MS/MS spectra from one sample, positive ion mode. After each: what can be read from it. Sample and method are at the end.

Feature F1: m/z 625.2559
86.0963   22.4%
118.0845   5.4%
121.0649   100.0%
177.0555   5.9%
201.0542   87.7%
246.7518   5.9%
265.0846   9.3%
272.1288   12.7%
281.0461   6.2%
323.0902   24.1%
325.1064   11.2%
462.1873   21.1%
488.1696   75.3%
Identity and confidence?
C36H37N2O8+; most likely C36H36N2O8 as [M+H]+. No structure assigned. RT = 213 s.
Fragment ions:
m/z 488.1696 C28H26NO7+ loss of C8H11NO
m/z 462.1873 C34H24NO+ loss of C2H13NO7
m/z 325.1064 C19H17O5+
m/z 323.0902 C19H15O5+
m/z 281.0461 C16H9O5+
m/z 272.1288 C16H18NO3+
m/z 265.0846 C17H13O3+
m/z 201.0542 C12H9O3+
m/z 177.0555 C10H9O3+
m/z 121.0649 C8H9O+
m/z 86.0963 C5H12N+
Possible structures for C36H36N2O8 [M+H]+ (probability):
Cannabisin D, COc1cc(C2c3cc(O)c(OC)cc3C=C(C(=O)NCCc3ccc(O)cc3)C2C(=O)NCCc2ccc(O)cc2)ccc1O, p=10%
Grossamide or its isomer, COc1cc(C2Oc3c(OC)cc(C=CC(=O)NCCc4ccc(O)cc4)cc3C2C(=O)NCCc2ccc(O)cc2)ccc1O, p=9%
Heliotropamide, COc1cc(C=C2C(=O)N(CCc3ccc(O)cc3)C(c3ccc(O)c(OC)c3)C2C(=O)NCCc2ccc(O)cc2)ccc1O, p=5%
COc1cc(C=C(C(=O)NCCc2ccc(O)cc2)C(=Cc2ccc(O)c(OC)c2)C(=O)NCCc2ccc(O)cc2)ccc1O, p=5%
COc1cc(C2c3cc(O)c(OC)cc3C(=CC(=O)NCCc3ccc(O)cc3)C2C(=O)NCCc2ccc(O)cc2)ccc1O, p=5%
not listed, p=66%

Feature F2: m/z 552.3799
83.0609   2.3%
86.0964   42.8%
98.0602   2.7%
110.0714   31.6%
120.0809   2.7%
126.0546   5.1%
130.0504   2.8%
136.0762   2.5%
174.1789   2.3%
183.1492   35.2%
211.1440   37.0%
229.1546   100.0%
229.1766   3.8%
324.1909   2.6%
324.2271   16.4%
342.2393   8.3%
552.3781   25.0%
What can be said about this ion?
C28H50N5O6+; most likely C28H49N5O6 as [M+H]+. No structure assigned. RT = 189 s.
Fragment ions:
m/z 552.3781 C28H50N5O6+ precursor
m/z 342.2393 C17H32N3O4+
m/z 324.2271 C17H30N3O3+
m/z 229.1546 C11H21N2O3+
m/z 211.1440 C11H19N2O2+
m/z 183.1492 C10H19N2O+
m/z 126.0546 C6H8NO2+
m/z 110.0714 C5H8N3+
m/z 86.0964 C5H12N+
Possible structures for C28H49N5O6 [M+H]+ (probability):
CC(C)CC(N)C(=O)N1CCCC1C(=O)NC(CC(C)C)C(=O)N1CCCC1C(=O)NC(CC(C)C)C(=O)O, p=33%
CCC(C)C(N)C(=O)N1CCCC1C(=O)NC(C(=O)N1CCCC1C(=O)NC(C(=O)O)C(C)CC)C(C)CC (in silico), p=10%
not listed, p=57%

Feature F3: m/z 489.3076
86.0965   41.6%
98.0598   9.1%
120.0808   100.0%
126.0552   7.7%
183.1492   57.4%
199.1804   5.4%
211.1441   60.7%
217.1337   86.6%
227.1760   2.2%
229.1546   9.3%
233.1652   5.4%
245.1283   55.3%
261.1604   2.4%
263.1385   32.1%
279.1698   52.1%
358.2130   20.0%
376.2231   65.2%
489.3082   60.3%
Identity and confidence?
C26H41N4O5+; most likely C26H40N4O5 as [M+H]+. No structure assigned. RT = 191 s.
Fragment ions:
m/z 489.3082 C26H41N4O5+ precursor
m/z 376.2231 C20H30N3O4+ loss of C6H11NO
m/z 358.2130 C20H28N3O3+ loss of C6H13NO2
m/z 279.1698 C15H23N2O3+
m/z 263.1385 C14H19N2O3+
m/z 245.1283 C14H17N2O2+
m/z 233.1652 C14H21N2O+
m/z 229.1546 C11H21N2O3+
m/z 217.1337 C13H17N2O+
m/z 211.1441 C11H19N2O2+
m/z 199.1804 C11H23N2O+
m/z 183.1492 C10H19N2O+
m/z 126.0552 C6H8NO2+
m/z 120.0808 C8H10N+
m/z 98.0598 C5H8NO+
m/z 86.0965 C5H12N+

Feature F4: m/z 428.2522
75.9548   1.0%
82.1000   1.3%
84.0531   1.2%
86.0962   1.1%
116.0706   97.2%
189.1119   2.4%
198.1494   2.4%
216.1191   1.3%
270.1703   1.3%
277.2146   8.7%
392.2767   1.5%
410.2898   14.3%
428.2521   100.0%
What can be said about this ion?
C22H35N3NaO4+; most likely C22H35N3O4 as [M+Na]+. No structure assigned. Another ion of the same compound would help confirm this. RT = 207 s.
Fragment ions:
m/z 428.2521 C22H35N3NaO4+ precursor
m/z 116.0706 C5H10NO2+

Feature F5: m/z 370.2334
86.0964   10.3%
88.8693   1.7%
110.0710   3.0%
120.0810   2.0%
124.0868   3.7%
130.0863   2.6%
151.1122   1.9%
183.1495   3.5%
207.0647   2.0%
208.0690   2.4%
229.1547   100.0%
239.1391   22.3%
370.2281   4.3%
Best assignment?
C18H32N3O5+; most likely C18H31N3O5 as [M+H]+. No structure assigned. RT = 189 s.
Fragment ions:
m/z 239.1391 C12H19N2O3+ loss of C6H13NO2
m/z 229.1547 C11H21N2O3+ loss of C7H11NO2
m/z 86.0964 C5H12N+

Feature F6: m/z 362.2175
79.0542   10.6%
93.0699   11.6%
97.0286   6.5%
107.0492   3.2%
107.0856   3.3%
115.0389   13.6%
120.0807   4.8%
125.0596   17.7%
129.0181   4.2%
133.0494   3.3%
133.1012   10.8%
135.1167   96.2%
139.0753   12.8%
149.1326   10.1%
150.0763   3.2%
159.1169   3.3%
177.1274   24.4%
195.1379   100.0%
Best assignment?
Level 3: related to the [M+NH4]+ ion of 2-[2-[(Z)-pent-2-enyl]-3-[3,4,5-trihydroxy-6-(hydroxymethyl)oxan-2-yl]oxycyclopentyl]acetic acid, CCC=CCC1C(CC(=O)O)CCC1OC1OC(CO)C(O)C(O)C1O, with -CH2O (-30.0106 Da). Formula C17H28O7, [M+NH4]+. The formula is firmer than the structure. RT = 188 s.
Fragment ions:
m/z 195.1379 C12H19O2+ loss of C5H13NO5
m/z 177.1274 C12H17O+ loss of C5H15NO6
m/z 159.1169 C12H15+
m/z 149.1326 C11H17+
m/z 139.0753 C8H11O2+
m/z 135.1167 C10H15+
m/z 133.1012 C10H13+
m/z 125.0596 C7H9O2+
m/z 115.0389 C5H7O3+
m/z 107.0856 C8H11+
m/z 107.0492 C7H7O+
m/z 97.0286 C5H5O2+
m/z 93.0699 C7H9+
m/z 79.0542 C6H7+

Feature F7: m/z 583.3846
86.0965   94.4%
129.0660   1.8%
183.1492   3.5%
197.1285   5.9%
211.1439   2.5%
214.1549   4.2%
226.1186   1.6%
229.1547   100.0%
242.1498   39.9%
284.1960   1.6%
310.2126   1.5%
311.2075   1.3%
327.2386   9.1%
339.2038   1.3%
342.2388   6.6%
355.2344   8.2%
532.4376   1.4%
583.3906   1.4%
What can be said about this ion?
C28H51N6O7+; most likely C28H50N6O7 as [M+H]+. No structure assigned. RT = 184 s.
Fragment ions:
m/z 355.2344 C17H31N4O4+
m/z 342.2388 C17H32N3O4+
m/z 327.2386 C16H31N4O3+
m/z 242.1498 C11H20N3O3+
m/z 229.1547 C11H21N2O3+
m/z 214.1549 C10H20N3O2+
m/z 197.1285 C10H17N2O2+
m/z 86.0965 C5H12N+

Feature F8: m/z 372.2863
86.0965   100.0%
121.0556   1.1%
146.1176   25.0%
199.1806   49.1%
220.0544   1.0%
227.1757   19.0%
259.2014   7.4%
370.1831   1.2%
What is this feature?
C19H38N3O4+; most likely C19H37N3O4 as [M+H]+. No structure assigned. RT = 201 s.
Fragment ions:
m/z 259.2014 C13H27N2O3+ loss of C6H11NO
m/z 227.1757 C12H23N2O2+ loss of C7H15NO2
m/z 199.1806 C11H23N2O+ loss of C8H15NO3
m/z 146.1176 C7H16NO2+
m/z 86.0965 C5H12N+

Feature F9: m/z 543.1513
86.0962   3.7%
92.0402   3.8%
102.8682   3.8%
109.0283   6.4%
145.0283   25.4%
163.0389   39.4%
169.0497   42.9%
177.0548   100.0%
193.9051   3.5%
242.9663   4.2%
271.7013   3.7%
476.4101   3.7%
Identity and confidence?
The ion is C27H27O12+. RT = 236 s.
Fragment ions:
m/z 177.0548 C10H9O3+
m/z 169.0497 C8H9O4+
m/z 163.0389 C9H7O3+
m/z 145.0283 C9H5O2+
m/z 109.0283 C6H5O2+

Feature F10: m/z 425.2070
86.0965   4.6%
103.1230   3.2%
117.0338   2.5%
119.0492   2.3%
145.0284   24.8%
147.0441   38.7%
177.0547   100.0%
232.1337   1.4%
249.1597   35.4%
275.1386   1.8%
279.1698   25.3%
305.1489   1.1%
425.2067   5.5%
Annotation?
C24H29N2O5+; most likely C24H28N2O5 as [M+H]+. No structure assigned. Class: Cinnamic acids and derivatives. RT = 203 s.
Fragment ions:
m/z 425.2067 C24H29N2O5+ precursor
m/z 279.1698 C15H23N2O3+ loss of C9H6O2
m/z 249.1597 C14H21N2O2+ loss of C10H8O3
m/z 177.0547 C10H9O3+
m/z 147.0441 C9H7O2+
m/z 145.0284 C9H5O2+
m/z 86.0965 C5H12N+
Possible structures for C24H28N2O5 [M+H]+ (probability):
COc1cc(C=CC(=O)NCCCCCNC(=O)C=Cc2ccc(O)cc2)ccc1O (in silico), p=22%
not listed, p=78%

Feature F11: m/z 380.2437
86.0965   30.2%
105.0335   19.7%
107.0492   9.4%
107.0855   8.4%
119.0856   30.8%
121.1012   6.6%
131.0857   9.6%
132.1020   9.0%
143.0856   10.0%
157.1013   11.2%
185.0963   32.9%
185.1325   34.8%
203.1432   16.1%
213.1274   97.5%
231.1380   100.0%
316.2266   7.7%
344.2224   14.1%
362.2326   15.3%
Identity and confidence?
C21H34NO5+; most likely C21H33NO5 as [M+H]+. No structure assigned. RT = 205 s.
Fragment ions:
m/z 362.2326 C21H32NO4+ loss of H2O
m/z 344.2224 C21H30NO3+ loss of 2 H2O
m/z 316.2266 C20H30NO2+ loss of CH2O2 + H2O
m/z 231.1380 C15H19O2+ loss of C6H15NO3
m/z 203.1432 C14H19O+ loss of C7H15NO4
m/z 185.1325 C14H17+ loss of C7H17NO5
m/z 185.0963 C13H13O+ loss of C8H21NO4
m/z 157.1013 C12H13+
m/z 143.0856 C11H11+
m/z 132.1020 C6H14NO2+
m/z 131.0857 C10H11+
m/z 121.1012 C9H13+
m/z 119.0856 C9H11+
m/z 107.0855 C8H11+
m/z 107.0492 C7H7O+
m/z 105.0335 C7H5O+
m/z 86.0965 C5H12N+

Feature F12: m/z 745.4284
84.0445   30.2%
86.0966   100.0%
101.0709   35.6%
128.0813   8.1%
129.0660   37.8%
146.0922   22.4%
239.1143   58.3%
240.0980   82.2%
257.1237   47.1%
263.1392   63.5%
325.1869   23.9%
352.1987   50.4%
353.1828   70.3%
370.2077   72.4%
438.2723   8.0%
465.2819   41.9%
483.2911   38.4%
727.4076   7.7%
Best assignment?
C36H57N8O9+; most likely C36H56N8O9 as [M+H]+. No structure assigned. Class: Polypeptides. RT = 190 s.
Fragment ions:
m/z 263.1392 C14H19N2O3+
m/z 239.1143 C10H15N4O3+
m/z 146.0922 C5H12N3O2+
m/z 129.0660 C5H9N2O2+
m/z 128.0813 C5H10N3O+
m/z 101.0709 C4H9N2O+
m/z 86.0966 C5H12N+
m/z 84.0445 C4H6NO+

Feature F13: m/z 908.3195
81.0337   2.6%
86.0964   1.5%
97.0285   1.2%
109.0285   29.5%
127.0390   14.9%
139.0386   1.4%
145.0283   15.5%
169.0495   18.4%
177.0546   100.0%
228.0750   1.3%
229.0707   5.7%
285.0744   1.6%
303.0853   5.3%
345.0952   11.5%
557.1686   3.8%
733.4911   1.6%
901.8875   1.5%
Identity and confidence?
C42H54NO21+; most likely C42H50O21 as [M+NH4]+. No structure assigned. Class: Carboxylic acids and derivatives. RT = 252 s.
Fragment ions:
m/z 345.0952 C18H17O7+
m/z 303.0853 C16H15O6+
m/z 229.0707 C10H13O6+
m/z 177.0546 C10H9O3+
m/z 169.0495 C8H9O4+
m/z 145.0283 C9H5O2+
m/z 127.0390 C6H7O3+
m/z 109.0285 C6H5O2+

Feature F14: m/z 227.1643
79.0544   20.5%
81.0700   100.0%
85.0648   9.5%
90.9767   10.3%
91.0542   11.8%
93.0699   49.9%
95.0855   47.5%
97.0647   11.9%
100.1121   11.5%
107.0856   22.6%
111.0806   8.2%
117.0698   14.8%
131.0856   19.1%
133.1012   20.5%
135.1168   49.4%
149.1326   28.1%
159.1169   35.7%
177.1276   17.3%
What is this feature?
C13H23O3+; most likely C13H22O3 as [M+H]+. No structure assigned. RT = 260 s.
Fragment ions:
m/z 177.1276 C12H17O+ loss of CH6O2
m/z 159.1169 C12H15+ loss of CH8O3
m/z 149.1326 C11H17+ loss of C2H6O3
m/z 135.1168 C10H15+ loss of C3H8O3
m/z 133.1012 C10H13+ loss of C3H10O3
m/z 131.0856 C10H11+ loss of C3H12O3
m/z 117.0698 C9H9+ loss of C4H14O3
m/z 111.0806 C7H11O+ loss of C6H12O2
m/z 107.0856 C8H11+ loss of C5H12O3
m/z 97.0647 C6H9O+ loss of C7H14O2
m/z 95.0855 C7H11+ loss of C6H12O3
m/z 93.0699 C7H9+ loss of C6H14O3
m/z 91.0542 C7H7+ loss of C6H16O3
m/z 85.0648 C5H9O+ loss of C8H14O2
m/z 81.0700 C6H9+ loss of C7H14O3
m/z 79.0544 C6H7+ loss of C7H16O3

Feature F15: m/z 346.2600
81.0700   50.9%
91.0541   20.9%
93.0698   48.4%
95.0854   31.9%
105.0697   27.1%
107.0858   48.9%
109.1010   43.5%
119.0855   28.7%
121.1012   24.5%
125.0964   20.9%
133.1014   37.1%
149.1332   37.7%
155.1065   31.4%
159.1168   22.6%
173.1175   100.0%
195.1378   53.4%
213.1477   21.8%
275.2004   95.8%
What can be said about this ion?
C18H36NO5+; most likely C18H32O5 as [M+NH4]+. No structure assigned. RT = 218 s.
Fragment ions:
m/z 275.2004 C18H27O2+ loss of H9NO3
m/z 213.1477 C12H21O3+ loss of C6H15NO2
m/z 173.1175 C9H17O3+ loss of C9H19NO2
m/z 159.1168 C12H15+ loss of C6H21NO5
m/z 155.1065 C9H15O2+ loss of C9H21NO3
m/z 149.1332 C11H17+ loss of C7H19NO5
m/z 133.1014 C10H13+
m/z 125.0964 C8H13O+
m/z 121.1012 C9H13+
m/z 119.0855 C9H11+
m/z 109.1010 C8H13+
m/z 107.0858 C8H11+
m/z 105.0697 C8H9+
m/z 95.0854 C7H11+
m/z 93.0698 C7H9+
m/z 91.0541 C7H7+
m/z 81.0700 C6H9+

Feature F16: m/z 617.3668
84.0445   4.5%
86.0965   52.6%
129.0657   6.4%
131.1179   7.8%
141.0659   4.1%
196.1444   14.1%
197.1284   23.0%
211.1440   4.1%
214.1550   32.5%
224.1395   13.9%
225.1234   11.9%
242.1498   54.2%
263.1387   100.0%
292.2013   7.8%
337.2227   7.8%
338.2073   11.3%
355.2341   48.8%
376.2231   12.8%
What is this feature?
C31H49N6O7+; most likely C31H48N6O7 as [M+H]+. No structure assigned. RT = 192 s.
Fragment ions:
m/z 376.2231 C20H30N3O4+
m/z 355.2341 C17H31N4O4+
m/z 338.2073 C17H28N3O4+
m/z 292.2013 C16H26N3O2+
m/z 263.1387 C14H19N2O3+
m/z 242.1498 C11H20N3O3+
m/z 225.1234 C11H17N2O3+
m/z 224.1395 C11H18N3O2+
m/z 214.1550 C10H20N3O2+
m/z 211.1440 C11H19N2O2+
m/z 197.1284 C10H17N2O2+
m/z 196.1444 C10H18N3O+
m/z 141.0659 C6H9N2O2+
m/z 131.1179 C6H15N2O+
m/z 129.0657 C5H9N2O2+
m/z 86.0965 C5H12N+
m/z 84.0445 C4H6NO+

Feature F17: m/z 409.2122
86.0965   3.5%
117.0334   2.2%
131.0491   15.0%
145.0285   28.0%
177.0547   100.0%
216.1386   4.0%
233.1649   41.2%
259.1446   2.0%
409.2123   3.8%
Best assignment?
C24H29N2O4+; most likely C24H28N2O4 as [M+H]+. No structure assigned. Class: Cinnamic acids and derivatives. RT = 234 s.
Fragment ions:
m/z 409.2123 C24H29N2O4+ precursor
m/z 233.1649 C14H21N2O+ loss of C10H8O3
m/z 216.1386 C14H18NO+ loss of C10H11NO3
m/z 177.0547 C10H9O3+
m/z 145.0285 C9H5O2+
m/z 131.0491 C9H7O+
Possible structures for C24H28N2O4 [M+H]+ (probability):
COc1cc(C=CC(=O)NCCCCCNC(=O)C=Cc2ccccc2)ccc1O (in silico), p=17%
COc1cc(C=CC(=O)N(CCCCCN)C(=O)C=Cc2ccccc2)ccc1O (in silico), p=4%
not listed, p=79%

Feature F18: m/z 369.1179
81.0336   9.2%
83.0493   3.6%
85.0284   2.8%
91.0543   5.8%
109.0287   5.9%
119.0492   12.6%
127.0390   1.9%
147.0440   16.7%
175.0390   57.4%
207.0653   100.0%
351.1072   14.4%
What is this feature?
The ion is C17H21O9+. Class: Cinnamic acids and derivatives. RT = 194 s.
Fragment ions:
m/z 351.1072 C17H19O8+ loss of H2O
m/z 207.0653 C11H11O4+ loss of C6H10O5
m/z 175.0390 C10H7O3+ loss of C7H14O6
m/z 147.0440 C9H7O2+
m/z 119.0492 C8H7O+
m/z 109.0287 C6H5O2+
m/z 91.0543 C7H7+
m/z 81.0336 C5H5O+

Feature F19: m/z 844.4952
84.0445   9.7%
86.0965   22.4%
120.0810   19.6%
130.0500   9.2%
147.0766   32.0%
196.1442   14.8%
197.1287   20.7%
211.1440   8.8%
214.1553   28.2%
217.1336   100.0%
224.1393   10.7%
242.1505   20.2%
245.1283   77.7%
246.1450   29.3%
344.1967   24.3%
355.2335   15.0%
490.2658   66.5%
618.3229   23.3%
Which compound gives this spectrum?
C41H66N9O10+; most likely C41H65N9O10 as [M+H]+. No structure assigned. RT = 190 s.
Fragment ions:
m/z 344.1967 C19H26N3O3+
m/z 245.1283 C14H17N2O2+
m/z 242.1505 C11H20N3O3+
m/z 224.1393 C11H18N3O2+
m/z 217.1336 C13H17N2O+
m/z 214.1553 C10H20N3O2+
m/z 211.1440 C11H19N2O2+
m/z 197.1287 C10H17N2O2+
m/z 196.1442 C10H18N3O+
m/z 147.0766 C5H11N2O3+
m/z 130.0500 C5H8NO3+
m/z 120.0810 C8H10N+
m/z 86.0965 C5H12N+
m/z 84.0445 C4H6NO+

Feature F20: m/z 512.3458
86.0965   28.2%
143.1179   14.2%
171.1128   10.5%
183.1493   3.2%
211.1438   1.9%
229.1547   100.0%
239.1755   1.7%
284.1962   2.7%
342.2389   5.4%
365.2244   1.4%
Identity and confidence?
C25H46N5O6+; most likely C25H45N5O6 as [M+H]+. No structure assigned. RT = 184 s.
Fragment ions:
m/z 342.2389 C17H32N3O4+ loss of C8H14N2O2
m/z 229.1547 C11H21N2O3+
m/z 171.1128 C8H15N2O2+
m/z 143.1179 C7H15N2O+
m/z 86.0965 C5H12N+

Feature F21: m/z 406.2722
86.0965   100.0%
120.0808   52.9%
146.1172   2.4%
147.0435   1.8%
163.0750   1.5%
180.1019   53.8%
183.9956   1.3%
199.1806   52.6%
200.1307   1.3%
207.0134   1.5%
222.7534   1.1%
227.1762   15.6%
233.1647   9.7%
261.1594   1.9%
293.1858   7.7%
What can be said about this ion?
C22H36N3O4+; most likely C22H35N3O4 as [M+H]+. No structure assigned. RT = 207 s.
Fragment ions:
m/z 293.1858 C16H25N2O3+ loss of C6H11NO
m/z 233.1647 C14H21N2O+ loss of C8H15NO3
m/z 227.1762 C12H23N2O2+ loss of C10H13NO2
m/z 199.1806 C11H23N2O+
m/z 180.1019 C10H14NO2+
m/z 120.0808 C8H10N+
m/z 86.0965 C5H12N+
Possible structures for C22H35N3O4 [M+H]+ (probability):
COC(=O)C(Cc1ccccc1)NC(=O)C(CC(C)C)NC(=O)C(N)CC(C)C (in silico), p=19%
not listed, p=81%

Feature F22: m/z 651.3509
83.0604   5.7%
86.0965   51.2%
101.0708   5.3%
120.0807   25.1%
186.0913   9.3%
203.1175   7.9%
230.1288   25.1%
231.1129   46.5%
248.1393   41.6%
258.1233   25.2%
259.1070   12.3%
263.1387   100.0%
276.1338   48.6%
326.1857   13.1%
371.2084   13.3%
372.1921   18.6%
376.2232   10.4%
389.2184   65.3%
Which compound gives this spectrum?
C34H47N6O7+; most likely C34H46N6O7 as [M+H]+. No structure assigned. RT = 197 s.
Fragment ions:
m/z 389.2184 C20H29N4O4+
m/z 376.2232 C20H30N3O4+
m/z 372.1921 C20H26N3O4+
m/z 326.1857 C19H24N3O2+
m/z 276.1338 C14H18N3O3+
m/z 263.1387 C14H19N2O3+
m/z 259.1070 C14H15N2O3+
m/z 258.1233 C14H16N3O2+
m/z 248.1393 C13H18N3O2+
m/z 231.1129 C13H15N2O2+
m/z 230.1288 C13H16N3O+
m/z 203.1175 C12H15N2O+
m/z 186.0913 C12H12NO+
m/z 120.0807 C8H10N+
m/z 101.0708 C4H9N2O+
m/z 86.0965 C5H12N+
m/z 83.0604 C4H7N2+

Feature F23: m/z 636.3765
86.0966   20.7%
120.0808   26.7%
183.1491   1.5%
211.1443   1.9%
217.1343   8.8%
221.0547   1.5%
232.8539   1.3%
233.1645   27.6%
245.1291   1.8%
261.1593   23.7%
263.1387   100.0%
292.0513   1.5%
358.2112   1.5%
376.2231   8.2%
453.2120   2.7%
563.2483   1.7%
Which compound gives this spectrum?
C35H50N5O6+; most likely C35H49N5O6 as [M+H]+. No structure assigned. RT = 218 s.
Fragment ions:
m/z 376.2231 C20H30N3O4+
m/z 263.1387 C14H19N2O3+
m/z 261.1593 C15H21N2O2+
m/z 233.1645 C14H21N2O+
m/z 217.1343 C13H17N2O+
m/z 120.0808 C8H10N+
m/z 86.0966 C5H12N+

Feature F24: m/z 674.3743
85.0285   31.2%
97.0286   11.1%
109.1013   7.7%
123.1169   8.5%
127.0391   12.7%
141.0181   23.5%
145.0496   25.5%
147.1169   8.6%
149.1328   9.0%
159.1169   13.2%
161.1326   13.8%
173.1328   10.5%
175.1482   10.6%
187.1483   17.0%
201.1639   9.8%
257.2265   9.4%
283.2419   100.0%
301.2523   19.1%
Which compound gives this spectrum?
C33H56NO13+; most likely C33H52O13 as [M+NH4]+. No structure assigned. RT = 202 s.
Fragment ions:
m/z 301.2523 C21H33O+
m/z 283.2419 C21H31+
m/z 257.2265 C19H29+
m/z 201.1639 C15H21+
m/z 187.1483 C14H19+
m/z 175.1482 C13H19+
m/z 173.1328 C13H17+
m/z 161.1326 C12H17+
m/z 159.1169 C12H15+
m/z 149.1328 C11H17+
m/z 147.1169 C11H15+
m/z 145.0496 C6H9O4+
m/z 141.0181 C6H5O4+
m/z 127.0391 C6H7O3+
m/z 123.1169 C9H15+
m/z 109.1013 C8H13+
m/z 97.0286 C5H5O2+
m/z 85.0285 C4H5O2+

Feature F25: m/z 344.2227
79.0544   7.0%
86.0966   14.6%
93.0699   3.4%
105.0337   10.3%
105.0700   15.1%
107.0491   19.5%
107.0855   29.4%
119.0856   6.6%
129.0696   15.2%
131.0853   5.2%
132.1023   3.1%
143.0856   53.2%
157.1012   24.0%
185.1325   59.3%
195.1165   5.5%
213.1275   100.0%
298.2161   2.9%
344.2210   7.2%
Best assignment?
The ion is C21H30NO3+. RT = 214 s.
Fragment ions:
m/z 344.2210 C21H30NO3+ precursor
m/z 213.1275 C15H17O+ loss of C6H13NO2
m/z 195.1165 C15H15+ loss of C6H15NO3
m/z 185.1325 C14H17+ loss of C7H13NO3
m/z 157.1012 C12H13+ loss of C9H17NO3
m/z 143.0856 C11H11+
m/z 131.0853 C10H11+
m/z 129.0696 C10H9+
m/z 119.0856 C9H11+
m/z 107.0855 C8H11+
m/z 107.0491 C7H7O+
m/z 105.0700 C8H9+
m/z 105.0337 C7H5O+
m/z 86.0966 C5H12N+
m/z 79.0544 C6H7+

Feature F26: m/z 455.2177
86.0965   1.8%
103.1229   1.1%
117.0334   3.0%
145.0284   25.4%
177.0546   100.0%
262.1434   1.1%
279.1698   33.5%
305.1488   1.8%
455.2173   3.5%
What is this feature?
C25H31N2O6+; most likely C25H30N2O6 as [M+H]+. No structure assigned. Class: Cinnamic acids and derivatives. RT = 205 s.
Fragment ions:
m/z 455.2173 C25H31N2O6+ precursor
m/z 279.1698 C15H23N2O3+ loss of C10H8O3
m/z 177.0546 C10H9O3+
m/z 145.0284 C9H5O2+
Possible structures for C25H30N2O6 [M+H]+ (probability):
COc1cc(C=CC(=O)NCCCCCNC(=O)C=Cc2ccc(O)c(OC)c2)ccc1O (in silico), p=21%
not listed, p=79%

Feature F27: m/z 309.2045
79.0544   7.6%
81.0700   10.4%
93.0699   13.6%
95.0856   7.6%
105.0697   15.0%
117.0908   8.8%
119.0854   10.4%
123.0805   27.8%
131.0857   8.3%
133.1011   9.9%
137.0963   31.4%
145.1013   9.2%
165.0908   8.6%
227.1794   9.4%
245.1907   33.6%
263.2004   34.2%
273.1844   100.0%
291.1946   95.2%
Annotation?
The ion is C18H29O4+. RT = 232 s.
Fragment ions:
m/z 291.1946 C18H27O3+ loss of H2O
m/z 273.1844 C18H25O2+ loss of 2 H2O
m/z 263.2004 C17H27O2+ loss of CH2O2
m/z 245.1907 C17H25O+ loss of CH2O2 + H2O
m/z 227.1794 C17H23+ loss of CH6O4
m/z 165.0908 C10H13O2+ loss of C8H16O2
m/z 145.1013 C11H13+ loss of C7H16O4
m/z 137.0963 C9H13O+ loss of C9H16O3
m/z 133.1011 C10H13+ loss of C8H16O4
m/z 131.0857 C10H11+ loss of C8H18O4
m/z 123.0805 C8H11O+ loss of C10H18O3
m/z 119.0854 C9H11+ loss of C9H18O4
m/z 117.0908 C6H13O2+ loss of C12H16O2
m/z 105.0697 C8H9+
m/z 95.0856 C7H11+
m/z 93.0699 C7H9+
m/z 81.0700 C6H9+
m/z 79.0544 C6H7+

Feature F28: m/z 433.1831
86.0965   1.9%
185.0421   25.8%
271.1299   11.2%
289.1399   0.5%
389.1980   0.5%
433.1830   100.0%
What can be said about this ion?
The ion is C21H30NaO8+. RT = 200 s.
Fragment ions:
m/z 433.1830 C21H30NaO8+ precursor
m/z 271.1299 C15H20NaO3+ loss of C6H10O5
m/z 185.0421 C6H10NaO5+
Possible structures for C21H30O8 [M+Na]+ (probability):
C=C(C(=O)OC1OC(CO)C(O)C(O)C1O)C1CCC2(C)CCC(=O)C(C)=C2C1, p=11%
CC(C(=O)OC1OC(CO)C(O)C(O)C1O)=C1CC2(C)C(=CC1=O)CCCC2C, p=11%
C=C(C(=O)OC1OC(CO)C(O)C(O)C1O)C1CCC(=C)C2CC(O)C(=C)C2C1, p=5%
not listed, p=73%

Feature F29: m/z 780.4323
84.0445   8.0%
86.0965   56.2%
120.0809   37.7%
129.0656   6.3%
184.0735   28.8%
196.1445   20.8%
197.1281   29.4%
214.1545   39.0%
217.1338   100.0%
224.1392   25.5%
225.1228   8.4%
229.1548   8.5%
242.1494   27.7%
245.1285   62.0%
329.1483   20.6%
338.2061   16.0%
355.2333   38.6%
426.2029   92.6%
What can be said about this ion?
C40H58N7O9+; most likely C40H57N7O9 as [M+H]+. No structure assigned. RT = 198 s.
Fragment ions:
m/z 245.1285 C14H17N2O2+
m/z 242.1494 C11H20N3O3+
m/z 229.1548 C11H21N2O3+
m/z 225.1228 C11H17N2O3+
m/z 224.1392 C11H18N3O2+
m/z 217.1338 C13H17N2O+
m/z 214.1545 C10H20N3O2+
m/z 197.1281 C10H17N2O2+
m/z 196.1445 C10H18N3O+
m/z 129.0656 C5H9N2O2+
m/z 120.0809 C8H10N+
m/z 86.0965 C5H12N+
m/z 84.0445 C4H6NO+

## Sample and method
Species: Zea mays, Bacillus subtilis
Mass spectrometer: Q-Exactive
Preparation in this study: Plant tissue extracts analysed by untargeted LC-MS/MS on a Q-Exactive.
Sample metadata: material: seed; time: time point T1
Study: Corn Time Laps II
Tags: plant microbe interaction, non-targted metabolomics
